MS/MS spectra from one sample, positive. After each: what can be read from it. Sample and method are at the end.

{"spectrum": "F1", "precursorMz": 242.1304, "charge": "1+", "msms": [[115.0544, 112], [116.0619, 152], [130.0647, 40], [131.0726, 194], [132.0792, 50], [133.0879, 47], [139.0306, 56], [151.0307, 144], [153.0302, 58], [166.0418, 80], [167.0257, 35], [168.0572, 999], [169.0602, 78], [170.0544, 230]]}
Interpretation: C13H20ClNO, seen as [M+H]+; assigned to threo-Dihydrobupropion, CC(NC(C)(C)C)C(O)c1cccc(Cl)c1. Confidence 0.90. Observed at 3.5 min.
Peaks:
  168.0572 C9H11ClN+ (C4H10O lost)
  139.0306 C8H8Cl+ (C5H13NO lost)
  116.0619 C9H8+•
  115.0544 C9H7+ (C4H14ClNO lost)
Candidates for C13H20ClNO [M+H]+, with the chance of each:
  threo-Dihydrobupropion, CC(NC(C)(C)C)C(O)c1cccc(Cl)c1 (90%)
  other (10%)

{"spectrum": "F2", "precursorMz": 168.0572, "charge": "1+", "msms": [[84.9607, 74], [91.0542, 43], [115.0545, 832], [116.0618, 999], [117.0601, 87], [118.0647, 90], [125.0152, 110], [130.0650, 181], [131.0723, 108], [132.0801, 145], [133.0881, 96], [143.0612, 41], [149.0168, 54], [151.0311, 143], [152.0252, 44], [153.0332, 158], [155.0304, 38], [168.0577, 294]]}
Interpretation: The ion is C9H11ClN+. Possibly formed in the source. Confidence 1.00. Observed at 3.5 min.
Peaks:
  168.0577 C9H11ClN+ (precursor)
  153.0332 C8H8ClN+•
  151.0311 C9H8Cl+ (NH3 lost)
  132.0801 C9H10N+ (HCl lost)
  125.0152 C7H6Cl+ (C2H5N lost)
  116.0618 C9H8+•
  91.0542 C7H7+ (C2H4ClN lost)

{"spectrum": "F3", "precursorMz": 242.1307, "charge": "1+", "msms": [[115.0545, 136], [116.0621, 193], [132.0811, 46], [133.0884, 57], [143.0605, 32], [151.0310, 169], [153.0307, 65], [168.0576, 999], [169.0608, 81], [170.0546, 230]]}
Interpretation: C13H20ClNO, seen as [M+H]+; assigned to threo-Dihydrobupropion, CC(NC(C)(C)C)C(O)c1cccc(Cl)c1. Confidence 0.92. Observed at 3.6 min.
Peaks:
  168.0576 C9H11ClN+ (C4H10O lost)
  132.0811 C9H10N+ (C4H11ClO lost)
  116.0621 C9H8+•
  115.0545 C9H7+ (C4H14ClNO lost)
Candidates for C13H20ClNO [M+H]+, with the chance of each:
  threo-Dihydrobupropion, CC(NC(C)(C)C)C(O)c1cccc(Cl)c1 (92%)
  other (8%)

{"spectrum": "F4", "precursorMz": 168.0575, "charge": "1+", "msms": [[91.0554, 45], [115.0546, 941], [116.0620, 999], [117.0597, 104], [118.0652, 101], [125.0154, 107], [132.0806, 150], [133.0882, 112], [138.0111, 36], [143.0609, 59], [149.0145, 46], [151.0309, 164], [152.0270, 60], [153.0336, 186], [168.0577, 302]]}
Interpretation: The ion is C9H11ClN+. Possibly formed in the source. Confidence 1.00. Observed at 3.6 min.
Peaks:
  168.0577 C9H11ClN+ (precursor)
  153.0336 C8H8ClN+•
  152.0270 C8H7ClN+ (CH4 lost)
  151.0309 C9H8Cl+ (NH3 lost)
  132.0806 C9H10N+ (HCl lost)
  125.0154 C7H6Cl+ (C2H5N lost)
  116.0620 C9H8+•

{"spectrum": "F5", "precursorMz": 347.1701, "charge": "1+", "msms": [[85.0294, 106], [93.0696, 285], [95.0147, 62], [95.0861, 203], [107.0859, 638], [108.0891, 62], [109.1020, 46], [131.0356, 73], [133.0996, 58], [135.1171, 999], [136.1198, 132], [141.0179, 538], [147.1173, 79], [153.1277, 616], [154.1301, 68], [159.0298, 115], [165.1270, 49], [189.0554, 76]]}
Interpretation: C16H27O8+; most likely C16H26O8 as [M+H]+. No structure assigned. Confidence 0.85. Observed at 3.6 min.
Peaks:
  189.0554 C11H9O3+ (C5H18O5 lost)
  165.1270 C11H17O+ (C5H10O7 lost)
  159.0298 C6H7O5+ (C10H20O3 lost)
  153.1277 C10H17O+ (C6H10O7 lost)
  147.1173 C11H15+
  141.0179 C6H5O4+
  135.1171 C10H15+
  109.1020 C8H13+
  107.0859 C8H11+
  95.0861 C7H11+
  93.0696 C7H9+
  85.0294 C4H5O2+

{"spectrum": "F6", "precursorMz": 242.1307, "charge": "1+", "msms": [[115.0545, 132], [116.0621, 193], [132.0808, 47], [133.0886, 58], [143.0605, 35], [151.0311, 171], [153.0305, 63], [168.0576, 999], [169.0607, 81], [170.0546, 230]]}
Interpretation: C13H20ClNO, seen as [M+H]+; assigned to threo-Dihydrobupropion, CC(NC(C)(C)C)C(O)c1cccc(Cl)c1. Likely class: Benzene and substituted derivatives. Confidence 0.92. Observed at 3.6 min.
Peaks:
  168.0576 C9H11ClN+ (C4H10O lost)
  132.0808 C9H10N+ (C4H11ClO lost)
  116.0621 C9H8+•
  115.0545 C9H7+ (C4H14ClNO lost)
Candidates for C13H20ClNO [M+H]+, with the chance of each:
  threo-Dihydrobupropion, CC(NC(C)(C)C)C(O)c1cccc(Cl)c1 (92%)
  other (8%)

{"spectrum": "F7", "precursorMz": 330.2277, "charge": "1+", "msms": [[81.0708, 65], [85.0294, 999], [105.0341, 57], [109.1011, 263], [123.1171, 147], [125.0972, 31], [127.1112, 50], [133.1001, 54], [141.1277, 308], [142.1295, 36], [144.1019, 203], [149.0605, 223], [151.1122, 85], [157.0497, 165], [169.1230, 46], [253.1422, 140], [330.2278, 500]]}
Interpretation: [M+H]+ of CAR 10:1;O, C17H31NO5 (rule-based lipid annotation). Only the carbons, unsaturation and extra oxygens of the chain are known. Observed at 3.6 min.
Peaks:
  330.2278 C17H32NO5+ (precursor)
  169.1230 C10H17O2+ (C7H15NO3 lost)
  157.0497 C7H9O4+ (C10H23NO lost)
  151.1122 C10H15O+ (C7H17NO4 lost)
  149.0605 C9H9O2+ (C8H23NO3 lost)
  144.1019 C7H14NO2+ (C10H18O3 lost)
  141.1277 C9H17O+ (C8H15NO4 lost)
  127.1112 C8H15O+
  123.1171 C9H15+
  109.1011 C8H13+
  105.0341 C7H5O+
  85.0294 C4H5O2+
  81.0708 C6H9+

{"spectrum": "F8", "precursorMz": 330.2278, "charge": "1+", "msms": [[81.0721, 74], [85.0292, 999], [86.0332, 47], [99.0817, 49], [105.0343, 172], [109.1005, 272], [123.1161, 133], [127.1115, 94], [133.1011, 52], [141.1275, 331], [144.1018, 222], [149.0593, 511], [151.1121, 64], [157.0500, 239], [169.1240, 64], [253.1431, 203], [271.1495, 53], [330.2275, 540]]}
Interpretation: Fragments are those of a acylcarnitine. Mass fits CAR 10:1;O, C17H31NO5, as [M+H]+. Only the carbons, unsaturation and extra oxygens of the chain are known. Observed at 3.6 min.
Peaks:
  330.2275 C17H32NO5+ (precursor)
  253.1431 C14H21O4+ (C3H11NO lost)
  157.0500 C7H9O4+ (C10H23NO lost)
  151.1121 C10H15O+ (C7H17NO4 lost)
  149.0593 C9H9O2+ (C8H23NO3 lost)
  144.1018 C7H14NO2+ (C10H18O3 lost)
  141.1275 C9H17O+ (C8H15NO4 lost)
  133.1011 C10H13+ (C7H19NO5 lost)
  127.1115 C8H15O+
  123.1161 C9H15+
  109.1005 C8H13+
  105.0343 C7H5O+
  85.0292 C4H5O2+

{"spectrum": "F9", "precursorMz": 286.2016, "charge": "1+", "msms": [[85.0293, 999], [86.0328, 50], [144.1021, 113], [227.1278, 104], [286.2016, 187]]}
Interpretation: Fragments are those of a acylcarnitine. Mass fits CAR 8:1, C15H27NO4, as [M+H]+. Observed at 3.7 min.
Peaks:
  286.2016 C15H28NO4+ (precursor)
  227.1278 C12H19O4+ (C3H9N lost)
  144.1021 C7H14NO2+ (C8H14O2 lost)
  85.0293 C4H5O2+

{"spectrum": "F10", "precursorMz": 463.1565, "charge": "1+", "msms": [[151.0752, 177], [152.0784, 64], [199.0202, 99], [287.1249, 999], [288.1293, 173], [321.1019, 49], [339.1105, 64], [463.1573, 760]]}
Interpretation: C21H28NaO10+; most likely C21H28O10 as [M+Na]+. No structure assigned. Another ion of the same compound would help confirm this. Confidence 0.90. Observed at 3.7 min.
Peaks:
  463.1573 C21H28NaO10+ (precursor)
  287.1249 C15H20NaO4+ (C6H8O6 lost)
  151.0752 C9H11O2+

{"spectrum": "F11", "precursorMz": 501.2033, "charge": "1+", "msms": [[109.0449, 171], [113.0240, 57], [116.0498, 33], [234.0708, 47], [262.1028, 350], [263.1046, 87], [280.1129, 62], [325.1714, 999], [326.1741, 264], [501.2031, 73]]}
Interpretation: C26H30FN2O7+; most likely C26H29FN2O7 as [M+H]+. No structure assigned. Confidence 0.94. Observed at 3.9 min.
Peaks:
  501.2031 C26H30FN2O7+ (precursor)
  325.1714 C20H22FN2O+ (C6H8O6 lost)
  280.1129 C18H15FNO+
  262.1028 C18H13FN+
  234.0708 C16H9FN+
  109.0449 C7H6F+
Candidates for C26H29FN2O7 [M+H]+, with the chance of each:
  CN(C)CCC=C(c1ccc(F)cc1)c1ccc(C#N)cc1COC1OC(C(=O)O)C(O)C(O)C1O (in silico) (9%)
  CCN(CCCC1(c2ccc(F)cc2)OCc2cc(C#N)ccc21)C1OC(C(=O)O)C(O)C(O)C1O (in silico) (3%)
  C[N+](C)(CCCC1(c2ccc(F)cc2)OCc2cc(C#N)ccc21)C1OC(C(=O)[O-])C(O)C(O)C1O (in silico) (3%)
  other (85%)

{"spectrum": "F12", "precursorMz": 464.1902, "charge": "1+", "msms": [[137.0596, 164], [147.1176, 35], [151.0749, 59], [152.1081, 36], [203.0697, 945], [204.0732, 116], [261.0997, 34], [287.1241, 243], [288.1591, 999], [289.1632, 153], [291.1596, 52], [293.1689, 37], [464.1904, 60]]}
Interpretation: C23H30NO9+; most likely C23H29NO9 as [M+H]+. No structure assigned. Confidence 0.95. Observed at 3.9 min.
Peaks:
  464.1904 C23H30NO9+ (precursor)
  291.1596 C17H23O4+ (C6H7NO5 lost)
  288.1591 C17H22NO3+ (C6H8O6 lost)
  203.0697 C12H11O3+
  151.0749 C9H11O2+
  137.0596 C8H9O2+
Candidates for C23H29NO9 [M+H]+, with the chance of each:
  COc1cc(C=CC=CC(=O)N2CCCCC2)ccc1OC1OC(C(=O)O)C(O)C(O)C1O (in silico) (21%)
  COc1ccc(C=CC=CC(=O)N2CCCCC2)cc1OC1OC(C(=O)O)C(O)C(O)C1O (in silico) (3%)
  other (76%)

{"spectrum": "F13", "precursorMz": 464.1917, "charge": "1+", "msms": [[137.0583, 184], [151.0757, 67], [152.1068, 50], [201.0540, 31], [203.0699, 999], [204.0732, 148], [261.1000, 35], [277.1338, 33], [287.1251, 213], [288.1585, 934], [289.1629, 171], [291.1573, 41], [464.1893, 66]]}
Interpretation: C23H30NO9+; most likely C23H29NO9 as [M+H]+. No structure assigned. Likely class: Organooxygen compounds. Confidence 0.91. Observed at 3.9 min.
Peaks:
  464.1893 C23H30NO9+ (precursor)
  288.1585 C17H22NO3+ (C6H8O6 lost)
  203.0699 C12H11O3+
  152.1068 C9H14NO+
  151.0757 C9H11O2+
Candidates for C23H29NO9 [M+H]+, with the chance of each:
  COc1cc(C=CC=CC(=O)N2CCCCC2)ccc1OC1OC(C(=O)O)C(O)C(O)C1O (in silico) (20%)
  other (80%)

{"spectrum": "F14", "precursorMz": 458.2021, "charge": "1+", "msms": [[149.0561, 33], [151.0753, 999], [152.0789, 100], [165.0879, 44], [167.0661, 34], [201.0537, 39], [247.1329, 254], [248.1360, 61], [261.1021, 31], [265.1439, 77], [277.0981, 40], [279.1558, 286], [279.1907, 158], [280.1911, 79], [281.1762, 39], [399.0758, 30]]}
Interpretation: C21H32NO10+; most likely C21H28O10 as [M+NH4]+. No structure assigned. Likely class: Organooxygen compounds. Confidence 0.92. Observed at 3.9 min.
Peaks:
  265.1439 C15H21O4+ (C6H11NO6 lost)
  247.1329 C15H19O3+
  151.0753 C9H11O2+
Candidates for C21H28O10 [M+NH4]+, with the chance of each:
  gamma-CEHC glucuronide, Cc1c(OC2OC(C(=O)O)C(O)C(O)C2O)cc2c(c1C)OC(C)(CCC(=O)O)CC2 (38%)
  Cc1c(O)cc2c(c1C)OC(C)(CCC(=O)OC1OC(C(=O)O)C(O)C(O)C1O)CC2 (in silico) (3%)
  other (59%)

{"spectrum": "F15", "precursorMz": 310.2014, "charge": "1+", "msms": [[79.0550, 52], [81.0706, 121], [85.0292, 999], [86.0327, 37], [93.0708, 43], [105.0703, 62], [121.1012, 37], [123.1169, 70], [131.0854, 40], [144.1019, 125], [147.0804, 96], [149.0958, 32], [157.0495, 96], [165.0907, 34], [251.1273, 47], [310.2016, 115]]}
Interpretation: CAR 10:3, C17H27NO4, [M+H]+; acylcarnitine by its class-specific fragments. Double-bond position and branching are not determined. Observed at 3.9 min.
Peaks:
  310.2016 C17H28NO4+ (precursor)
  251.1273 C14H19O4+ (C3H9N lost)
  157.0495 C7H9O4+ (C10H19N lost)
  147.0804 C10H11O+ (C7H17NO3 lost)
  144.1019 C7H14NO2+ (C10H14O2 lost)
  131.0854 C10H11+ (C7H17NO4 lost)
  123.1169 C9H15+ (C8H13NO4 lost)
  105.0703 C8H9+
  93.0708 C7H9+
  85.0292 C4H5O2+
  81.0706 C6H9+
  79.0550 C6H7+

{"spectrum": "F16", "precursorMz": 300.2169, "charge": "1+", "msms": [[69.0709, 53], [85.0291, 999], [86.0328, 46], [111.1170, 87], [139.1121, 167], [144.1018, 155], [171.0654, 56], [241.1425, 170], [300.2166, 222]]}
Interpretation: Lipid: CAR 9:1 (C16H29NO4, [M+H]+). Observed at 4.0 min.
Peaks:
  300.2166 C16H30NO4+ (precursor)
  171.0654 C8H11O4+ (C8H19N lost)
  144.1018 C7H14NO2+ (C9H16O2 lost)
  139.1121 C9H15O+ (C7H15NO3 lost)
  111.1170 C8H15+ (C8H15NO4 lost)
  85.0291 C4H5O2+

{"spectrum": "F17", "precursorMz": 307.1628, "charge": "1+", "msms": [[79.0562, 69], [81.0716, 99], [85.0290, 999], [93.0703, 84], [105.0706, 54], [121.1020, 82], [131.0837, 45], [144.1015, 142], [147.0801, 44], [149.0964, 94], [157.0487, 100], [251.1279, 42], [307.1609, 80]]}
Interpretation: The ion is C14H24N2NaO4+. Likely class: Carboxylic acids and derivatives. Another ion of the same compound would help confirm this. Confidence 0.92. Observed at 4.0 min.
Peaks:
  307.1609 C14H24N2NaO4+ (precursor)
  251.1279 C14H19O4+ (H5N2Na lost)
  157.0487 C7H9O4+ (C7H15N2Na lost)
  149.0964 C10H13O+ (C4H11N2NaO3 lost)
  147.0801 C10H11O+ (C4H13N2NaO3 lost)
  144.1015 C7H14NO2+ (C7H10NNaO2 lost)
  121.1020 C9H13+ (C5H11N2NaO4 lost)
  105.0706 C8H9+
  93.0703 C7H9+
  85.0290 C4H5O2+

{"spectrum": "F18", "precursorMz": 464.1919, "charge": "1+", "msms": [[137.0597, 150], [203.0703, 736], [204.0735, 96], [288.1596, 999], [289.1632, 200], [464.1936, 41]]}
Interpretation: C23H30NO9+; most likely C23H29NO9 as [M+H]+. No structure assigned. Confidence 0.97. Observed at 4.0 min.
Peaks:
  464.1936 C23H30NO9+ (precursor)
  288.1596 C17H22NO3+ (C6H8O6 lost)
  203.0703 C12H11O3+
  137.0597 C8H9O2+
Candidates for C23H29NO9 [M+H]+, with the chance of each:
  COc1cc(C=CC=CC(=O)N2CCCCC2)ccc1OC1OC(C(=O)O)C(O)C(O)C1O (in silico) (21%)
  COc1ccc(C=CC=CC(=O)N2CCCCC2)cc1OC1OC(C(=O)O)C(O)C(O)C1O (in silico) (3%)
  other (76%)

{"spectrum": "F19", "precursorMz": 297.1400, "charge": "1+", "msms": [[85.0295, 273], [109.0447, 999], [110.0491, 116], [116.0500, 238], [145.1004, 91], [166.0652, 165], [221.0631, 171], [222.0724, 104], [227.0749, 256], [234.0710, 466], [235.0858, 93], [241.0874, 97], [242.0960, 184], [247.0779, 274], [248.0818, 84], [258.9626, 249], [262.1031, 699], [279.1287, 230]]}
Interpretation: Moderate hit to Didesmethyl-citalopram, N#Cc1ccc2c(c1)COC2(CCCN)c1ccc(F)cc1; C18H17FN2O as [M+H]+. The formula is firmer than the structure. Observed at 4.0 min.
Peaks:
  279.1287 C18H16FN2+ (H2O lost)
  262.1031 C18H13FN+ (H2O + NH3 lost)
  235.0858 C15H11N2O+ (C3H7F lost)
  234.0710 C16H9FN+ (C2H9NO lost)
  227.0749 C14H10FNO+•
  222.0724 C15H9FN+ (C3H9NO lost)
  221.0631 C15H8FN+•
  166.0652 C12H8N+ (C6H10FNO lost)
  109.0447 C7H6F+ (C11H12N2O lost)

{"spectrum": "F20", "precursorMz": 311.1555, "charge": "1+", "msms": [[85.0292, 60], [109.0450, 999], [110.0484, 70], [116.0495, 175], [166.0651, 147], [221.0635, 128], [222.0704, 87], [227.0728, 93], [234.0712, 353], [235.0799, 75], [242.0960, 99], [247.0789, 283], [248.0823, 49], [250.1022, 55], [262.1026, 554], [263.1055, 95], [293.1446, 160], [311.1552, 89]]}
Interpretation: Level 3: C19H19FN2O | [M+H]+ | N-desmethyl-citalopram or isomer | CNCCCC1(c2ccc(F)cc2)OCc2cc(C#N)ccc21. Observed at 4.1 min.
Peaks:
  311.1552 C19H20FN2O+ (precursor)
  293.1446 C19H18FN2+ (H2O lost)
  262.1026 C18H13FN+ (CH7NO lost)
  250.1022 C17H13FN+ (C2H7NO lost)
  247.0789 C17H10FN+•
  234.0712 C16H9FN+ (C3H11NO lost)
  221.0635 C15H8FN+•
  166.0651 C12H8N+ (C7H12FNO lost)
  109.0450 C7H6F+

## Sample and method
Source: Homo sapiens
Acquired on: impact
Sample: clinical group: non-type 1 diabetes; method: C18 RP-UHPLC, positive mode, Bruker Maxis Impact; material: Urine
Data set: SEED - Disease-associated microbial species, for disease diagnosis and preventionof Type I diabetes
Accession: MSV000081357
